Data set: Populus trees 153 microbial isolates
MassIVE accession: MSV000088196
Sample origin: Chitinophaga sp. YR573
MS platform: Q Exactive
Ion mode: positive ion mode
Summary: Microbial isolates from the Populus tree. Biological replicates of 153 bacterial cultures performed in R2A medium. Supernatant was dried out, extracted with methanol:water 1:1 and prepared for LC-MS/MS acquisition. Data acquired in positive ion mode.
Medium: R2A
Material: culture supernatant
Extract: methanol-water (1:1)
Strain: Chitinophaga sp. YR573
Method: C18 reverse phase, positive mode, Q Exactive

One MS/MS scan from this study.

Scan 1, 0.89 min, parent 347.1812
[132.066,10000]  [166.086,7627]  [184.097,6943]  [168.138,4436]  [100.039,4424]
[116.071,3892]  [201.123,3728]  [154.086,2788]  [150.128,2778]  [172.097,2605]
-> Ion C15H27N2O7+, likely [M+H]+ of C15H26N2O7; structure open. Confidence 0.81.
Structure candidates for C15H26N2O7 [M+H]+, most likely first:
  Spenolimycin, CNC1C(O)C(NC)C2OC3(O)C(OC)=CC(C)OC3OC2C1O: 8%
  CC(C)(C)OC(=O)NC(CCCCNC(=O)CCC(=O)O)C(=O)O (in silico): 8%
  other: 84%
Fragment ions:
  100.039 C4H6NO2+
  116.071 C5H10NO2+
  132.066 C5H10NO3+
  150.128 C10H16N+
  154.086 C8H12NO2+
  166.086 C9H12NO2+
  168.138 C10H18NO+
  172.097 C8H14NO3+
  184.097 C9H14NO3+
  201.123 C9H17N2O3+
